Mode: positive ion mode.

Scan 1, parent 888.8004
    95.085:224 <C7H11+>
    97.101:94 <C7H13+>
    109.101:180 <C8H13+>
    111.117:50 <C8H15+>
    121.101:107 <C9H13+>
    123.117:112 <C9H15+>
    135.117:121 <C10H15+>
    137.132:63 <C10H17+>
    149.132:73 <C11H17+>
    247.242:62 <C18H31+>
    253.253:50 <C17H33O+>
    263.237:135 <C18H31O+>
    265.253:172 <C18H33O+>
    339.290:54 <C21H39O3+>
    575.505:104 <C37H67O4+>
    577.520:46 <C37H69O4+>
    587.503:54 <C38H67O4+>
    589.520:1000 <C38H69O4+>
    591.535:829 <C38H71O4+>
    601.520:634 <C39H69O4+>
    603.535:248 <C39H71O4+>
    615.535:143 <C40H71O4+>
Annotation?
triacylglycerol; TG 53:3; C56H102O6; [M+NH4]+. RT = 1675 s

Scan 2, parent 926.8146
    91.054:166 <C7H7+>
    95.085:219 <C7H11+>
    105.070:161 <C8H9+>
    109.101:147 <C8H13+>
    117.070:96 <C9H9+>
    119.086:184 <C9H11+>
    121.101:162 <C9H13+>
    131.086:124 <C10H11+>
    133.101:188 <C10H13+>
    135.117:122 <C10H15+>
    147.117:101 <C11H15+>
    171.117:86 <C13H15+>
    203.180:362 <C15H23+>
    265.253:132 <C18H33O+>
    269.227:160 <C20H29+>
    287.237:116 <C20H31O+>
    339.290:300 <C21H39O3+>
    341.305:318 <C21H41O3+>
    603.536:90 <C39H71O4+>
    605.552:1000 <C39H73O4+>
    625.520:238 <C41H69O4+>
    627.535:261 <C41H71O4+>
What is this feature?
Level 3: TG 56:5 | C59H104O6 | [M+NH4]+. Sum composition; the individual chains are not resolved. RT = 1679 s

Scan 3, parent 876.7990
    95.085:81 <C7H11+>
    97.101:44 <C7H13+>
    109.101:69 <C8H13+>
    121.101:47 <C9H13+>
    123.117:33
    135.117:55 <C10H15+>
    149.132:30
    239.237:38
    247.242:44 <C18H31+>
    265.253:148 <C18H33O+>
    577.519:1000 <C37H69O4+>
    603.535:508 <C39H71O4+>
Annotation?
Level 3: TG 52:2 | C55H102O6 | [M+NH4]+. RT = 1681 s

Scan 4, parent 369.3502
    95.085:74 <C7H11+>
    109.101:96 <C8H13+>
    121.101:45 <C9H13+>
    123.117:58 <C9H15+>
    133.101:39 <C10H13+>
    135.117:151 <C10H15+>
    147.117:210 <C11H15+>
    149.133:77 <C11H17+>
    161.133:192 <C12H17+>
    163.148:39 <C12H19+>
    175.148:83 <C13H19+>
    189.164:57 <C14H21+>
    203.180:54 <C15H23+>
    215.180:74 <C16H23+>
    229.195:41 <C17H25+>
    233.226:48 <C17H29+>
    243.211:73 <C18H27+>
    257.227:55 <C19H29+>
    259.242:71 <C19H31+>
    273.258:48 <C20H33+ (loss of C7H12)>
    287.273:49 <C21H35+ (loss of C6H10)>
    369.352:1000 <C27H45+ precursor>
What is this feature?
The ion is C27H45+. Class: Steroids and steroid derivatives. RT = 1681 s

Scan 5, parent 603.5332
    93.070:121 <C7H9+>
    95.085:527 <C7H11+>
    97.065:26 <C6H9O+>
    97.101:315 <C7H13+>
    107.085:122 <C8H11+>
    109.101:383 <C8H13+>
    111.080:44 <C7H11O+>
    111.117:151 <C8H15+>
    121.101:409 <C9H13+>
    123.117:146 <C9H15+>
    135.117:408 <C10H15+>
    137.133:70 <C10H17+>
    139.112:51 <C9H15O+>
    149.133:206 <C11H17+>
    151.148:74 <C11H19+>
    153.128:56 <C10H17O+>
    163.148:85 <C12H19+>
    165.164:73 <C12H21+>
    177.164:40 <C13H21+>
    247.242:202 <C18H31+>
    265.253:399 <C18H33O+>
    603.535:1000 <C39H71O4+ precursor>
What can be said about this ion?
The ion is C39H71O4+. RT = 1683 s

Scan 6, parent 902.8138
    95.085:100 <C7H11+>
    97.101:46 <C7H13+>
    109.101:69 <C8H13+>
    121.101:65 <C9H13+>
    123.117:45 <C9H15+>
    135.117:66 <C10H15+>
    149.133:34
    247.242:53 <C18H31+>
    265.253:151 <C18H33O+>
    339.290:40
    601.520:149 <C39H69O4+>
    603.535:1000 <C39H71O4+>
    605.551:154 <C39H73O4+>
    629.551:34
Best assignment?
[M+NH4]+ of TG 54:3, C57H104O6 (rule-based lipid annotation). Sum composition; the individual chains are not resolved. RT = 1685 s

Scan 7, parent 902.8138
    601.573:187
    603.534:1000 <C39H71O4+>
    605.519:142
    629.552:42 <C41H73O4+>
    885.753:172
Annotation?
Lipid: TG 54:3 (C57H104O6, [M+NH4]+). RT = 1685 s

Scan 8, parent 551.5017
    95.085:480 <C7H11+>
    97.101:156 <C7H13+>
    109.101:356 <C8H13+>
    111.117:56 <C8H15+>
    123.117:210 <C9H15+>
    125.133:28 <C9H17+>
    137.132:99 <C10H17+>
    151.148:36 <C11H19+>
    165.164:32 <C12H21+>
    221.227:47 <C16H29+>
    239.237:266 <C16H31O+>
    551.504:1000 <C35H67O4+ precursor>
What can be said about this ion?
The ion is C35H67O4+. Class: Glycerolipids. RT = 1685 s

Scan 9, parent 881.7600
    95.085:12 <C7H11+>
    97.101:8 <C7H13+>
    109.101:9 <C8H13+>
    121.101:6
    123.117:6
    135.117:8 <C10H15+>
    239.237:7 <C16H31O+>
    247.243:6
    265.253:22 <C18H33O+>
    575.504:8
    577.519:167
    578.526:7
    579.530:9 <C35H72NaO4+>
    580.529:6
    581.532:6
    597.486:11 <C37H66NaO4+>
    599.501:166
    601.514:6
    603.535:102 <C39H71O4+>
    625.517:113 <C39H70NaO4+>
    881.757:1000 <C55H102NaO6+ precursor>
What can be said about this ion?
C55H102NaO6+; most likely C55H102O6 as [M+Na]+. No structure assigned. Class: Glycerolipids. RT = 1686 s

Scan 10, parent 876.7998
    95.085:107 <C7H11+>
    97.101:49 <C7H13+>
    109.101:82 <C8H13+>
    121.101:58 <C9H13+>
    123.117:42 <C9H15+>
    135.117:56 <C10H15+>
    149.133:31
    239.237:59 <C16H31O+>
    247.243:48 <C18H31+>
    265.253:156 <C18H33O+>
    339.290:36
    575.505:95 <C37H67O4+>
    577.519:1000 <C37H69O4+>
    579.534:91 <C37H71O4+>
    603.535:609 <C39H71O4+>
Annotation?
Level 3: TG 52:2 | C55H102O6 | [M+NH4]+. Sum composition; the individual chains are not resolved. RT = 1689 s

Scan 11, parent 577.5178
    93.070:32 <C7H9+>
    95.085:310 <C7H11+>
    97.101:145 <C7H13+>
    107.086:34 <C8H11+>
    109.101:226 <C8H13+>
    111.117:67 <C8H15+>
    121.101:127 <C9H13+>
    123.117:121 <C9H15+>
    125.133:19 <C9H17+>
    135.117:129 <C10H15+>
    137.133:64 <C10H17+>
    149.133:67 <C11H17+>
    151.148:42 <C11H19+>
    153.128:15 <C10H17O+>
    163.148:26 <C12H19+>
    165.164:33 <C12H21+>
    221.227:21 <C16H29+>
    239.237:125 <C16H31O+>
    247.242:82 <C18H31+>
    265.253:154 <C18H33O+>
    313.274:15 <C19H37O3+>
    577.519:1000 <C37H69O4+ precursor>
What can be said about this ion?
The ion is C37H69O4+. Class: Glycerolipids. RT = 1691 s

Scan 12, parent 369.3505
    95.085:47 <C7H11+>
    109.101:60 <C8H13+>
    121.101:27 <C9H13+>
    123.117:39 <C9H15+>
    135.117:97 <C10H15+>
    147.117:134 <C11H15+>
    149.133:59 <C11H17+>
    161.133:128 <C12H17+>
    163.148:29 <C12H19+>
    175.148:64 <C13H19+>
    189.164:45 <C14H21+>
    203.180:39 <C15H23+>
    215.180:51 <C16H23+>
    229.195:30 <C17H25+>
    233.227:43 <C17H29+>
    243.211:63 <C18H27+>
    247.242:25 <C18H31+>
    257.227:45 <C19H29+>
    259.242:51 <C19H31+>
    273.258:34 <C20H33+ (loss of C7H12)>
    287.274:40 <C21H35+ (loss of C6H10)>
    369.352:1000 <C27H45+ precursor>
What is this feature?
The ion is C27H45+. Class: Steroids and steroid derivatives. RT = 1692 s

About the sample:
Acquired on: LTQ Velos ETD
This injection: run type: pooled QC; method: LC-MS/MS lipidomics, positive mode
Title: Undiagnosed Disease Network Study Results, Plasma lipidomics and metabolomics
